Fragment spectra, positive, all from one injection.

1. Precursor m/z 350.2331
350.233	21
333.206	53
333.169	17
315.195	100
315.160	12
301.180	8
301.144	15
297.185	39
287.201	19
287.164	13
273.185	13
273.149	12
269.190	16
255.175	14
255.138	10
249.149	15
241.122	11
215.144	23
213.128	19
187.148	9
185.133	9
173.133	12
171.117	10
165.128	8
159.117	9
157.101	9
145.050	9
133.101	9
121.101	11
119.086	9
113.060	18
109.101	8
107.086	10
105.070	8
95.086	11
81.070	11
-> Likely formula C20H28O4 ([M+NH4]+, ion C20H32NO4+). (p = 0.95). Eluted at 9.4 min.
Peak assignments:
  81.070 = C6H9+
  95.086 = C7H11+
  105.070 = C8H9+
  107.086 = C8H11+
  109.101 = C8H13+
  113.060 = C6H9O2+
  119.086 = C9H11+
  121.101 = C9H13+
  133.101 = C10H13+
  145.050 = C6H9O4+
  157.101 = C12H13+
  159.117 = C12H15+
  165.128 = C11H17O+
  171.117 = C13H15+
  173.133 = C13H17+
  185.133 = C14H17+
  187.148 = C14H19+
  215.144 = C15H19O+
  249.149 = C15H21O3+
  255.138 = C17H19O2+ (loss of C3H13NO2)
  255.175 = C18H23O+ (loss of C2H9NO3)
  269.190 = C19H25O+ (loss of CH7NO3)
  273.149 = C17H21O3+ (loss of C3H11NO)
  273.185 = C18H25O2+ (loss of C2H7NO2)
  287.164 = C18H23O3+ (loss of C2H9NO)
  287.201 = C19H27O2+ (loss of CH5NO2)
  297.185 = C20H25O2+ (loss of 2 H2O + NH3)
  301.180 = C19H25O3+ (loss of CH7NO)
  315.195 = C20H27O3+ (loss of H2O + NH3)
  333.206 = C20H29O4+ (loss of NH3)
  350.233 = precursor

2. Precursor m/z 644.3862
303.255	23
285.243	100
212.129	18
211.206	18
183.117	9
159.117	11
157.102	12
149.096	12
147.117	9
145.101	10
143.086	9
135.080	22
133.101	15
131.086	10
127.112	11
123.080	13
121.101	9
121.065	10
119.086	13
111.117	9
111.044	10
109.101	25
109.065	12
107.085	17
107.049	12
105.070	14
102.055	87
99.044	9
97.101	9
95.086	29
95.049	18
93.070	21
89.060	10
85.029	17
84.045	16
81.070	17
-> The ion is C29H58NO14+. (p = 0.99). Eluted at 9.4 min.
Peak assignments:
  81.070 = C6H9+
  85.029 = C4H5O2+
  89.060 = C4H9O2+
  93.070 = C7H9+
  95.049 = C6H7O+
  95.086 = C7H11+
  97.101 = C7H13+
  99.044 = C5H7O2+
  105.070 = C8H9+
  107.049 = C7H7O+
  107.085 = C8H11+
  109.065 = C7H9O+
  109.101 = C8H13+
  111.044 = C6H7O2+
  111.117 = C8H15+
  119.086 = C9H11+
  121.065 = C8H9O+
  121.101 = C9H13+
  123.080 = C8H11O+
  127.112 = C8H15O+
  131.086 = C10H11+
  133.101 = C10H13+
  135.080 = C9H11O+
  143.086 = C11H11+
  145.101 = C11H13+
  147.117 = C11H15+
  149.096 = C10H13O+
  157.102 = C12H13+
  159.117 = C12H15+
  183.117 = C14H15+
  211.206 = C14H27O+
  212.129 = C11H18NO3+
  285.243 = C17H33O3+

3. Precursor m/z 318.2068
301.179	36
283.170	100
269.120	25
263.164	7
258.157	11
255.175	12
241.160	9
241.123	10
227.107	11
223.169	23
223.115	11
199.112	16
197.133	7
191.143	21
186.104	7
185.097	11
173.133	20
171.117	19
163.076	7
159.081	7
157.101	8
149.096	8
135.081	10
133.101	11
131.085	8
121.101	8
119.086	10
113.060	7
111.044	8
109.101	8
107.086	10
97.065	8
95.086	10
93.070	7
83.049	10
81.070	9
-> The ion is C19H28NO3+. (p = 1.00). Eluted at 9.6 min.
Peak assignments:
  81.070 = C6H9+
  83.049 = C5H7O+
  93.070 = C7H9+
  95.086 = C7H11+
  97.065 = C6H9O+
  107.086 = C8H11+
  109.101 = C8H13+
  111.044 = C6H7O2+
  113.060 = C6H9O2+
  119.086 = C9H11+
  121.101 = C9H13+
  131.085 = C10H11+
  133.101 = C10H13+
  135.081 = C9H11O+
  149.096 = C10H13O+
  157.101 = C12H13+
  159.081 = C11H11O+
  163.076 = C10H11O2+
  171.117 = C13H15+
  173.133 = C13H17+
  185.097 = C13H13O+
  191.143 = C13H19O+
  197.133 = C15H17+
  199.112 = C14H15O+
  223.169 = C14H23O2+ (loss of C5H5NO)
  241.123 = C16H17O2+ (loss of C3H11NO)
  241.160 = C17H21O+ (loss of C2H7NO2)
  255.175 = C18H23O+ (loss of CH5NO2)
  263.164 = C16H23O3+ (loss of C3H5N)
  283.170 = C19H23O2+ (loss of H2O + NH3)
  301.179 = C19H25O3+ (loss of NH3)

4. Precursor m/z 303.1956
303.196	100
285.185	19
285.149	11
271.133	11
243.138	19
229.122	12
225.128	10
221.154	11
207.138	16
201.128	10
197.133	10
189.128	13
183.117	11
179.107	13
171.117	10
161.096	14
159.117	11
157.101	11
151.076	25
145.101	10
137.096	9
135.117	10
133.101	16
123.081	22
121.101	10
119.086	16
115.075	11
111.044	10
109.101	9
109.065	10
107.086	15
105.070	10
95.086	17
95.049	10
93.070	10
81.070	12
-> The ion is C19H27O3+. (p = 1.00). Eluted at 9.5 min.
Peak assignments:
  81.070 = C6H9+
  93.070 = C7H9+
  95.049 = C6H7O+
  95.086 = C7H11+
  105.070 = C8H9+
  107.086 = C8H11+
  109.065 = C7H9O+
  109.101 = C8H13+
  111.044 = C6H7O2+
  115.075 = C6H11O2+
  119.086 = C9H11+
  121.101 = C9H13+
  123.081 = C8H11O+
  133.101 = C10H13+
  135.117 = C10H15+
  137.096 = C9H13O+
  145.101 = C11H13+
  151.076 = C9H11O2+
  157.101 = C12H13+
  159.117 = C12H15+
  161.096 = C11H13O+
  171.117 = C13H15+
  179.107 = C11H15O2+
  183.117 = C14H15+
  189.128 = C13H17O+
  197.133 = C15H17+
  201.128 = C14H17O+
  207.138 = C13H19O2+ (loss of C6H8O)
  221.154 = C14H21O2+ (loss of C5H6O)
  225.128 = C16H17O+ (loss of C3H10O2)
  229.122 = C15H17O2+ (loss of C4H10O)
  243.138 = C16H19O2+ (loss of C3H8O)
  285.185 = C19H25O2+ (loss of H2O)
  303.196 = precursor

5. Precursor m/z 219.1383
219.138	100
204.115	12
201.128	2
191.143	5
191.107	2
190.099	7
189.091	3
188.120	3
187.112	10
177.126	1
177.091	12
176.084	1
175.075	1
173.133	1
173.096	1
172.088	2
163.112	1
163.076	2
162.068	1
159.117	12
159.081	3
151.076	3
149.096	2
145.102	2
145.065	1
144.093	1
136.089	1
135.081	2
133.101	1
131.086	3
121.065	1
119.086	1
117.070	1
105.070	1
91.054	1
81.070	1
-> The ion is C14H19O2+. (p = 1.00). Eluted at 9.4 min.
Peak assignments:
  81.070 = C6H9+
  91.054 = C7H7+
  105.070 = C8H9+
  117.070 = C9H9+
  119.086 = C9H11+
  121.065 = C8H9O+ (loss of C6H10O)
  131.086 = C10H11+ (loss of C4H8O2)
  133.101 = C10H13+ (loss of C4H6O2)
  135.081 = C9H11O+ (loss of C5H8O)
  145.065 = C10H9O+ (loss of C4H10O)
  145.102 = C11H13+ (loss of C3H6O2)
  149.096 = C10H13O+ (loss of C4H6O)
  151.076 = C9H11O2+ (loss of C5H8)
  159.081 = C11H11O+ (loss of C3H8O)
  159.117 = C12H15+ (loss of C2H4O2)
  162.068 = C10H10O2+•
  163.076 = C10H11O2+ (loss of C4H8)
  163.112 = C11H15O+ (loss of C3H4O)
  172.088 = C12H12O+•
  173.096 = C12H13O+ (loss of C2H6O)
  173.133 = C13H17+ (loss of CH2O2)
  175.075 = C11H11O2+ (loss of C3H8)
  177.091 = C11H13O2+ (loss of C3H6)
  187.112 = C13H15O+ (loss of CH4O)
  188.120 = C13H16O+•
  189.091 = C12H13O2+ (loss of C2H6)
  190.099 = C12H14O2+•
  191.107 = C12H15O2+ (loss of C2H4)
  191.143 = C13H19O+ (loss of CO)
  201.128 = C14H17O+ (loss of H2O)
  204.115 = C13H16O2+•
  219.138 = precursor

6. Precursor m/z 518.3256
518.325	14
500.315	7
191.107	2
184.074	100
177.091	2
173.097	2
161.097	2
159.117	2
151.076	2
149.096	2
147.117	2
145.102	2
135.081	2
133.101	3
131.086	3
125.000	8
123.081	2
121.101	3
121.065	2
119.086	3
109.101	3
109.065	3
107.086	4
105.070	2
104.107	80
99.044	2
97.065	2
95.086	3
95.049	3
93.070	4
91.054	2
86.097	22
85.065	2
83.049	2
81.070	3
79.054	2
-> Level 3: LPC 18:3 | C26H48NO7P | [M+H]+. Eluted at 9.6 min.
Peak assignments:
  86.097 = C5H12N+
  104.107 = C5H14NO+
  125.000 = C2H6O4P+
  184.074 = C5H15NO4P+
  500.315 = C26H47NO6P+ (loss of H2O)
  518.325 = precursor

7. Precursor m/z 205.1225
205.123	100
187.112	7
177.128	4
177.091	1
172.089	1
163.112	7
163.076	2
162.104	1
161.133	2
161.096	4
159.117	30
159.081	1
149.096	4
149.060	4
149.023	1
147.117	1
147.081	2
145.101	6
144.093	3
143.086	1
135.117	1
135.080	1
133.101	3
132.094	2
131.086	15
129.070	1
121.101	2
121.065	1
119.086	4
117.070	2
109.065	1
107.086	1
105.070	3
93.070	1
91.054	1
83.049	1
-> The ion is C13H17O2+. (p = 1.00). Eluted at 9.5 min.
Peak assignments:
  91.054 = C7H7+
  105.070 = C8H9+
  107.086 = C8H11+ (loss of C5H6O2)
  109.065 = C7H9O+ (loss of C6H8O)
  117.070 = C9H9+ (loss of C4H8O2)
  119.086 = C9H11+ (loss of C4H6O2)
  121.101 = C9H13+ (loss of C4H4O2)
  131.086 = C10H11+ (loss of C3H6O2)
  133.101 = C10H13+ (loss of C3H4O2)
  135.080 = C9H11O+ (loss of C4H6O)
  145.101 = C11H13+ (loss of C2H4O2)
  147.081 = C10H11O+ (loss of C3H6O)
  149.060 = C9H9O2+ (loss of C4H8)
  149.096 = C10H13O+ (loss of C3H4O)
  159.117 = C12H15+ (loss of CH2O2)
  161.096 = C11H13O+ (loss of C2H4O)
  161.133 = C12H17+ (loss of CO2)
  163.076 = C10H11O2+ (loss of C3H6)
  163.112 = C11H15O+ (loss of C2H2O)
  177.128 = C12H17O+ (loss of CO)
  187.112 = C13H15O+ (loss of H2O)
  205.123 = precursor

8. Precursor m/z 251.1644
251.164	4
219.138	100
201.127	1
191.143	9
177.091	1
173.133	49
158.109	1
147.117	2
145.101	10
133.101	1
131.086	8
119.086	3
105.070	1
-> Likely formula C15H22O3 ([M+H]+, ion C15H23O3+). (p = 0.96). Eluted at 9.5 min.
Structure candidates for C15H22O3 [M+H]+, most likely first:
  C=C1C2CCC(C)(C)C1CCC(=O)C2C(=O)OC, p=6%
  3-(2-adamantyl)-2-(methoxymethyl)prop-2-enoic acid, COCC(=CC1C2CC3CC(C2)CC1C3)C(=O)O, p=4%
  none of these, p=90%
Peak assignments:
  131.086 = C10H11+
  145.101 = C11H13+
  173.133 = C13H17+ (loss of C2H6O3)
  191.143 = C13H19O+ (loss of C2H4O2)
  219.138 = C14H19O2+ (loss of CH4O)
  251.164 = precursor

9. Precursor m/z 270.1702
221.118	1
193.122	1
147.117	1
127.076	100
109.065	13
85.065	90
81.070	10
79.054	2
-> Formula only (level 4): ion C14H24NO4+; adduct uncertain. Eluted at 9.4 min.
Peak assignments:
  81.070 = C6H9+
  85.065 = C5H9O+
  109.065 = C7H9O+
  127.076 = C7H11O2+

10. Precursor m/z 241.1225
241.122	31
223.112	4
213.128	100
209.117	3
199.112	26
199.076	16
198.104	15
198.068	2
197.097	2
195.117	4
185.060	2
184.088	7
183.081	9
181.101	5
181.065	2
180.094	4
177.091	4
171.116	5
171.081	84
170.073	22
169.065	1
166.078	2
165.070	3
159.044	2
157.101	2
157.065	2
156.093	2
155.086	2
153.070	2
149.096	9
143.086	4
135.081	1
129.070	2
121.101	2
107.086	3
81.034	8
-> The ion is C16H17O2+. (p = 1.00). Eluted at 9.5 min.
Peak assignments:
  81.034 = C5H5O+
  149.096 = C10H13O+ (loss of C6H4O)
  170.073 = C12H10O+•
  171.081 = C12H11O+ (loss of C4H6O)
  171.116 = C13H15+ (loss of C3H2O2)
  181.101 = C14H13+ (loss of C2H4O2)
  183.081 = C13H11O+ (loss of C3H6O)
  195.117 = C15H15+ (loss of CH2O2)
  198.104 = C14H14O+•
  199.076 = C13H11O2+ (loss of C3H6)
  199.112 = C14H15O+ (loss of C2H2O)
  213.128 = C15H17O+ (loss of CO)
  223.112 = C16H15O+ (loss of H2O)
  241.122 = precursor

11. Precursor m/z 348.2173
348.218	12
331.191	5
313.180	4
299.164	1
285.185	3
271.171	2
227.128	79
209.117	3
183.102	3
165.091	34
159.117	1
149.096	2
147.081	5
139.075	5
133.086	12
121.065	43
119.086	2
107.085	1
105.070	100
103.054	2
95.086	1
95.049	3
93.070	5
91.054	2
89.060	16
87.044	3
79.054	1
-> Likely formula C20H26O4 ([M+NH4]+, ion C20H30NO4+). (p = 0.96). Eluted at 9.6 min.
Structure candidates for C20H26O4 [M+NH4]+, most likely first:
  CC(OCCOCCOCCOc1ccccc1)c1ccccc1 (in silico), p=14%
  none of these, p=86%
Peak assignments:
  93.070 = C7H9+
  105.070 = C8H9+
  121.065 = C8H9O+
  139.075 = C8H11O2+
  147.081 = C10H11O+
  165.091 = C10H13O2+
  227.128 = C12H19O4+
  313.180 = C20H25O3+ (loss of H2O + NH3)
  331.191 = C20H27O4+ (loss of NH3)
  348.218 = precursor

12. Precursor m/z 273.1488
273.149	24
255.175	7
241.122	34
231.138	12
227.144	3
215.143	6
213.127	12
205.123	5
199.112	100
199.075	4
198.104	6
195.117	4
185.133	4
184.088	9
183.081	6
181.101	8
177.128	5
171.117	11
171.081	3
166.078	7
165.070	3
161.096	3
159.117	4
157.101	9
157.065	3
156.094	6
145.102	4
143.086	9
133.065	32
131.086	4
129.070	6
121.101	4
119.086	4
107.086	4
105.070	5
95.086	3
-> The ion is C17H21O3+. (p = 0.99). Eluted at 9.6 min.
Peak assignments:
  105.070 = C8H9+
  119.086 = C9H11+
  129.070 = C10H9+
  131.086 = C10H11+
  133.065 = C9H9O+
  143.086 = C11H11+
  157.101 = C12H13+
  159.117 = C12H15+
  171.117 = C13H15+
  177.128 = C12H17O+ (loss of C5H4O2)
  181.101 = C14H13+ (loss of C3H8O3)
  183.081 = C13H11O+ (loss of C4H10O2)
  199.112 = C14H15O+ (loss of C3H6O2)
  205.123 = C13H17O2+ (loss of C4H4O)
  213.127 = C15H17O+ (loss of C2H4O2)
  215.143 = C15H19O+ (loss of C2H2O2)
  231.138 = C15H19O2+ (loss of C2H2O)
  241.122 = C16H17O2+ (loss of CH4O)
  273.149 = precursor

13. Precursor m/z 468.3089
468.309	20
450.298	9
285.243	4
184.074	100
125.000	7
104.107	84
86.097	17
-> Level 3: LPC 14:0 | C22H46NO7P | [M+H]+. The spectrum gives chain length, not branching or attachment site. Eluted at 9.5 min.
Peak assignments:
  86.097 = C5H12N+
  104.107 = C5H14NO+
  125.000 = C2H6O4P+
  184.074 = C5H15NO4P+
  450.298 = C22H45NO6P+ (loss of H2O)
  468.309 = precursor

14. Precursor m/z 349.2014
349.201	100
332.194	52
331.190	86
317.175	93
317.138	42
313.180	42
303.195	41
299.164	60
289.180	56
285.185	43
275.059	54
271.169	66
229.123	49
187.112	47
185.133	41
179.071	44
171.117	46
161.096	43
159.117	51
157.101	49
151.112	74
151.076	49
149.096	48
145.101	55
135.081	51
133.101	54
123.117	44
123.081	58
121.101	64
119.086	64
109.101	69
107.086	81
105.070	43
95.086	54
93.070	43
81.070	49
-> Likely formula C20H28O5 ([M+H]+, ion C20H29O5+). (p = 0.88). Eluted at 9.5 min.
Peak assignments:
  81.070 = C6H9+
  93.070 = C7H9+
  95.086 = C7H11+
  105.070 = C8H9+
  107.086 = C8H11+
  109.101 = C8H13+
  119.086 = C9H11+
  121.101 = C9H13+
  123.081 = C8H11O+
  123.117 = C9H15+
  133.101 = C10H13+
  135.081 = C9H11O+
  145.101 = C11H13+
  149.096 = C10H13O+
  151.076 = C9H11O2+
  151.112 = C10H15O+
  157.101 = C12H13+
  159.117 = C12H15+
  161.096 = C11H13O+
  171.117 = C13H15+
  179.071 = C10H11O3+
  185.133 = C14H17+
  187.112 = C13H15O+
  229.123 = C15H17O2+
  271.169 = C18H23O2+ (loss of C2H6O3)
  285.185 = C19H25O2+ (loss of CH2O2 + H2O)
  289.180 = C18H25O3+ (loss of C2H4O2)
  299.164 = C19H23O3+ (loss of CH6O2)
  303.195 = C19H27O3+ (loss of CH2O2)
  313.180 = C20H25O3+ (loss of 2 H2O)
  317.175 = C19H25O4+ (loss of CH4O)
  331.190 = C20H27O4+ (loss of H2O)
  349.201 = precursor

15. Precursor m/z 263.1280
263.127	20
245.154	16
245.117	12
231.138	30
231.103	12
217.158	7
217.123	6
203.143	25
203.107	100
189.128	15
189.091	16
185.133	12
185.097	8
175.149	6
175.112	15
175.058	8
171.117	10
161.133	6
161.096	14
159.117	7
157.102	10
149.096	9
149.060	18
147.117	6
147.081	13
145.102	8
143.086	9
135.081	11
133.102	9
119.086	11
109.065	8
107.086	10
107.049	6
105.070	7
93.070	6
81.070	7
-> The ion is C15H19O4+. (p = 1.00). Eluted at 9.5 min.
Peak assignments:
  81.070 = C6H9+
  93.070 = C7H9+
  105.070 = C8H9+
  107.049 = C7H7O+
  107.086 = C8H11+
  109.065 = C7H9O+
  119.086 = C9H11+
  133.102 = C10H13+
  135.081 = C9H11O+
  143.086 = C11H11+
  145.102 = C11H13+
  147.081 = C10H11O+
  147.117 = C11H15+
  149.060 = C9H9O2+
  149.096 = C10H13O+
  157.102 = C12H13+
  159.117 = C12H15+
  161.096 = C11H13O+
  161.133 = C12H17+
  171.117 = C13H15+ (loss of C2H4O4)
  175.112 = C12H15O+ (loss of C3H4O3)
  175.149 = C13H19+ (loss of C2O4)
  185.097 = C13H13O+ (loss of C2H6O3)
  185.133 = C14H17+ (loss of CH2O4)
  189.091 = C12H13O2+ (loss of C3H6O2)
  189.128 = C13H17O+ (loss of C2H2O3)
  203.107 = C13H15O2+ (loss of C2H4O2)
  217.123 = C14H17O2+ (loss of CH2O2)
  245.117 = C15H17O3+ (loss of H2O)
  263.127 = precursor

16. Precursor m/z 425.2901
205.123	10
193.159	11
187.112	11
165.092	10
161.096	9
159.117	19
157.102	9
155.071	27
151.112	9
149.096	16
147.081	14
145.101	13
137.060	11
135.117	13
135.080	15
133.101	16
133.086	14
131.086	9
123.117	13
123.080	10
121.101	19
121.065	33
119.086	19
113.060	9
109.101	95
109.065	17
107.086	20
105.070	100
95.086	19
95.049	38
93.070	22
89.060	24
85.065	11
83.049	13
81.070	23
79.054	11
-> The ion is C24H41O6+. (p = 1.00). Eluted at 9.5 min.
Peak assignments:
  79.054 = C6H7+
  81.070 = C6H9+
  83.049 = C5H7O+
  85.065 = C5H9O+
  93.070 = C7H9+
  95.049 = C6H7O+
  95.086 = C7H11+
  105.070 = C8H9+
  107.086 = C8H11+
  109.065 = C7H9O+
  109.101 = C8H13+
  113.060 = C6H9O2+
  119.086 = C9H11+
  121.065 = C8H9O+
  121.101 = C9H13+
  123.080 = C8H11O+
  123.117 = C9H15+
  131.086 = C10H11+
  133.101 = C10H13+
  135.080 = C9H11O+
  135.117 = C10H15+
  137.060 = C8H9O2+
  145.101 = C11H13+
  147.081 = C10H11O+
  149.096 = C10H13O+
  151.112 = C10H15O+
  155.071 = C8H11O3+
  157.102 = C12H13+
  159.117 = C12H15+
  161.096 = C11H13O+
  165.092 = C10H13O2+
  187.112 = C13H15O+
  193.159 = C13H21O+
  205.123 = C13H17O2+

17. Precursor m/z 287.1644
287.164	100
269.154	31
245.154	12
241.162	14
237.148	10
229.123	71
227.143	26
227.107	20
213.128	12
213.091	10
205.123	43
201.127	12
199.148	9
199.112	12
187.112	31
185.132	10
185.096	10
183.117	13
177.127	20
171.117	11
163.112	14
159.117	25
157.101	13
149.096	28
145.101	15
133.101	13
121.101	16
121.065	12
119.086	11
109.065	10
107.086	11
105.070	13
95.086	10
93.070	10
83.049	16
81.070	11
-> The ion is C18H23O3+. (p = 1.00). Eluted at 9.4 min.
Peak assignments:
  81.070 = C6H9+
  83.049 = C5H7O+
  93.070 = C7H9+
  95.086 = C7H11+
  105.070 = C8H9+
  107.086 = C8H11+
  109.065 = C7H9O+
  119.086 = C9H11+
  121.065 = C8H9O+
  121.101 = C9H13+
  133.101 = C10H13+
  145.101 = C11H13+
  149.096 = C10H13O+
  157.101 = C12H13+
  159.117 = C12H15+
  163.112 = C11H15O+
  171.117 = C13H15+
  177.127 = C12H17O+
  183.117 = C14H15+
  185.096 = C13H13O+
  185.132 = C14H17+
  187.112 = C13H15O+
  199.112 = C14H15O+ (loss of C4H8O2)
  199.148 = C15H19+ (loss of C3H4O3)
  201.127 = C14H17O+ (loss of C4H6O2)
  205.123 = C13H17O2+ (loss of C5H6O)
  213.091 = C14H13O2+ (loss of C4H10O)
  213.128 = C15H17O+ (loss of C3H6O2)
  227.107 = C15H15O2+ (loss of C3H8O)
  227.143 = C16H19O+ (loss of C2H4O2)
  229.123 = C15H17O2+ (loss of C3H6O)
  237.148 = C14H21O3+ (loss of C4H2)
  245.154 = C16H21O2+ (loss of C2H2O)
  269.154 = C18H21O2+ (loss of H2O)
  287.164 = precursor

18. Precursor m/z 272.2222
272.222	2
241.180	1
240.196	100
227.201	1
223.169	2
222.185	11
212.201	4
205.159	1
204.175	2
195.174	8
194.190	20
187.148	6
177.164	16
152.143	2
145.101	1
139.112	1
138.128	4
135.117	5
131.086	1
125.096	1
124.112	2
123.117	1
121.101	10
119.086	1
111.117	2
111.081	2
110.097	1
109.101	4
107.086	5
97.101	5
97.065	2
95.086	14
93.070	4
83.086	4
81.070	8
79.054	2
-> The ion is C15H30NO3+. (p = 1.00). Eluted at 9.5 min.
Peak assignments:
  81.070 = C6H9+
  83.086 = C6H11+
  95.086 = C7H11+
  97.101 = C7H13+
  107.086 = C8H11+
  109.101 = C8H13+
  121.101 = C9H13+
  135.117 = C10H15+
  177.164 = C13H21+ (loss of C2H9NO3)
  187.148 = C14H19+ (loss of CH11NO3)
  194.190 = C13H24N+ (loss of C2H6O3)
  195.174 = C13H23O+ (loss of C2H7NO2)
  222.185 = C14H24NO+ (loss of CH6O2)
  240.196 = C14H26NO2+ (loss of CH4O)
  272.222 = precursor

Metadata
Source given for the study: Ocean Environmental Samples
Mass spectrometer: Q Exactive
Study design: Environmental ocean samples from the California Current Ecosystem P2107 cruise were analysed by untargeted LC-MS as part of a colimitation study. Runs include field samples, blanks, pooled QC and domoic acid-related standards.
Method: Q Exactive
Data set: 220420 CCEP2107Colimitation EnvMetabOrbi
Tags: Ocean
